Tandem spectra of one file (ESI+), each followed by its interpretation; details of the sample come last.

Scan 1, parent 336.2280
	206.1176(100) [C12H16NO2+]
	336.2280(67) [C18H30N3O3+ (precursor)]
	107.0495(11) [C7H7O+]
	100.0764(7) [C5H10NO+]
	114.0918(6) [C6H12NO+]
	207.1208(5)
	149.0597(4) [C9H9O2+]
	84.0814(4) [C5H10N+]
	319.2016(4)
	123.0793(4)
Call: Ion C18H30N3O3+, likely [M+H]+ of C18H29N3O3; structure open. tR 1.2 min.
Candidates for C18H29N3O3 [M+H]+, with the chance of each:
CC(=O)NCCCCNCCCNC(=O)CCc1ccc(O)cc1 (in silico), p=0.22
not listed, p=0.78

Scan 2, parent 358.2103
	358.2102(100) [C18H29N3NaO3+ (precursor)]
	70.0659(17) [C4H8N+]
	86.0972(15) [C5H12N+]
	84.0813(14) [C5H10N+]
	129.1022(11) [C6H13N2O+]
	72.0814(8) [C4H10N+]
	184.0429(7)
	255.0795(4)
	132.1023(4) [C6H14NO2+]
	116.0705(4) [C5H10NO2+]
Call: Ion C18H29N3NaO3+, likely [M+Na]+ of C18H29N3O3; structure open. Likely class: Phenols. This ion alone may not settle the call. tR 1.2 min.

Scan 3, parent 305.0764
	172.0394(100) [C10H6NO2+]
	305.0769(77) [C14H13N2O6+ (precursor)]
	190.0497(49) [C10H8NO3+]
	144.0443(26) [C9H6NO+]
	215.0817(21) [C12H11N2O2+ loss of C2H2O4]
	84.0814(18)
	187.0864(14) [C11H11N2O+]
	144.0809(13) [C10H10N+]
	189.0657(13) [C10H9N2O2+]
	100.0759(12)
Call: Ion C14H13N2O6+, likely [M+H]+ of C14H12N2O6; structure open. Likely class: Carboxylic acids and derivatives. tR 1.2 min.
Candidates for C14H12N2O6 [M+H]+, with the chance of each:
2-(2-oxo-1,2-dihydroquinoline-4-carboxamido)succinic acid, O=C(O)CC(NC(=O)c1cc(O)nc2ccccc12)C(=O)O, p=0.30
not listed, p=0.70

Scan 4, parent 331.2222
	84.0813(100) [C5H10N+]
	184.0426(91)
	130.0864(71) [C6H12NO2+]
	331.2244(59) [C16H31N2O5+ (precursor)]
	70.0658(23) [C4H8N+]
	86.0969(22) [C5H12N+]
	268.1909(21) [C15H26NO3+ loss of CH5NO2]
	72.0816(18) [C4H10N+]
	202.0848(10)
	116.0707(9) [C5H10NO2+]
Call: Ion C16H31N2O5+, likely [M+H]+ of C16H30N2O5; structure open. Likely class: Carboxylic acids and derivatives. tR 1.2 min.
Candidates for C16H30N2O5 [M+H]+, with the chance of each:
NC(CCCCNC(=O)CCCCCCCCC(=O)O)C(=O)O (in silico), p=0.12
NCCCCC(NC(=O)CCCCCCCCC(=O)O)C(=O)O (in silico), p=0.07
not listed, p=0.81

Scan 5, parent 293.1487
	144.0807(100) [C10H10N+]
	84.0814(29) [C5H10N+]
	185.1071(24) [C12H13N2+]
	72.0814(18) [C4H10N+]
	275.1378(13)
	293.1529(10) [C15H21N2O4+ (precursor)]
	70.0657(9) [C4H8N+]
	258.1125(9) [C15H16NO3+ loss of H2O + NH3]
	86.0969(7) [C5H12N+]
	145.0846(7)
Call: Ion C15H21N2O4+, likely [M+H]+ of C15H20N2O4; structure open. tR 1.4 min.

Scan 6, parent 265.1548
	120.0810(100) [C8H10N+ phenylalanine immonium]
	107.0493(11)
	72.0815(11) [C4H10N+ valine immonium]
	265.1543(10) [C14H21N2O3+ (precursor)]
	84.0816(5) [C5H10N+]
	121.0841(4)
	118.0869(3) [C5H12NO2+]
	86.0970(3) [C5H12N+]
	70.0659(3) [C4H8N+]
	180.9954(3)
Call: Putatively Phenylalanylvaline (C14H20N2O3, [M+H]+): CC(C)C(NC(=O)C(N)Cc1ccccc1)C(=O)O. Belongs to Organic acids and derivatives > Carboxylic acids and derivatives. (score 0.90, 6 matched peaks). tR 1.4 min.

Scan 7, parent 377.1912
	218.1024(100) [C9H16NO5+]
	74.0607(77) [C3H8NO+]
	117.0550(38) [C5H9O3+]
	86.0969(26) [C5H12N+]
	331.1866(18) [C15H27N2O6+ loss of CH2O2]
	188.0919(15) [C8H14NO4+]
	130.0503(14) [C5H8NO3+]
	70.0657(12) [C4H8N+]
	99.0445(11) [C5H7O2+]
	200.0906(11)
Call: Ion C16H29N2O8+, likely [M+H]+ of C16H28N2O8; structure open. tR 1.5 min.

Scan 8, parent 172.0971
	104.0346(100) [C3H6NO3+ loss of C5H8]
	69.0706(87) [C5H9+]
	86.0970(62) [C5H12N+ loss of C3H2O3]
	172.0971(60) [C8H14NO3+ (precursor)]
	72.0815(59) [C4H10N+]
	112.0759(24) [C6H10NO+ loss of C2H4O2]
	116.0346(23) [C4H6NO3+ loss of C4H8]
	148.9776(18)
	154.0863(15) [C8H12NO2+ loss of H2O]
	143.1178(14)
Call: Ion formula C8H14NO3+; adduct and structure open. tR 2.1 min.

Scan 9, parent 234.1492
	234.1487(100) [C14H20NO2+ (precursor)]
	84.0814(36) [C5H10N+]
	148.0756(26) [C9H10NO+ loss of C5H10O]
	86.0970(24) [C5H12N+]
	216.1379(20) [C14H18NO+ loss of H2O]
	70.0658(19) [C4H8N+]
	192.1385(19) [C12H18NO+ loss of C2H2O]
	148.1120(15) [C10H14N+ loss of C4H6O2]
	74.0606(13) [C3H8NO+]
	120.0809(11) [C8H10N+]
Call: Ion formula C14H20NO2+; adduct and structure open. tR 2.2 min.

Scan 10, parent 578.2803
	578.2800(100) [C25H41N5NaO9+ (precursor)]
	338.1688(27)
	481.2263(23) [C20H34N4NaO8+ loss of C5H7NO]
	294.1423(18)
	138.0528(15) [C5H9NNaO2+]
	267.0959(12) [C10H16N2NaO5+]
	235.1051(11)
	237.1202(11)
	334.1725(10) [C12H24N5O6+]
	534.2554(9)
Call: Ion C25H41N5NaO9+, likely [M+Na]+ of C25H41N5O9; structure open. tR 2.2 min.

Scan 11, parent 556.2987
	213.1232(100) [C10H17N2O3+]
	70.0658(42) [C4H8N+]
	72.0815(22) [C4H10N+]
	116.0710(15) [C5H10NO2+]
	227.1020(13)
	209.0927(9) [C10H13N2O3+]
	74.0607(8) [C3H8NO+]
	214.1264(5)
	84.0813(4)
	326.1715(3)
Call: Ion C25H42N5O9+, likely [M+H]+ of C25H41N5O9; structure open. Likely class: Polypeptides. tR 2.3 min.
Candidates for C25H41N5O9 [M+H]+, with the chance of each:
CC(=O)NC(C(=O)NC(C(=O)NC(C(=O)N1CCCC1C(=O)N1CCCC1C(=O)O)C(C)C)C(C)O)C(C)O (in silico), p=0.20
not listed, p=0.80

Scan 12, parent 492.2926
	86.0970(100) [C5H12N+]
	492.2966(73) [C23H38N7O5+ (precursor)]
	70.0659(56) [C4H8N+]
	120.0810(38) [C8H10N+]
	116.0710(33) [C5H10NO2+]
	175.1192(32) [C6H15N4O2+]
	177.1023(31) [C10H13N2O+]
	84.0813(26) [C5H10N+]
	72.0816(19) [C4H10N+]
	156.1131(17) [C7H14N3O+]
Call: Ion C23H38N7O5+, likely [M+H]+ of C23H37N7O5; structure open. tR 2.4 min.
Candidates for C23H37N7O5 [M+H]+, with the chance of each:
CC(C)CC(NC(=O)C(Cc1ccccc1)NC(=O)CN)C(=O)NC(CCCN=C(N)N)C(=O)O, p=0.22
not listed, p=0.78

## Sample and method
Species: Rattus norvegicus
Acquired on: Q Exactive
Run details: latitude and longitude as deposited: 42.06 N, 87.67 W; method: C18 reverse phase, positive mode, Q Exactive; strain: Sprague Dawley; treatment: control diet; time: time point 1; material: feces; extract: methanol-water methanol-water (1:1)
Study: ONR Primary - Stool and Plasma
Tags: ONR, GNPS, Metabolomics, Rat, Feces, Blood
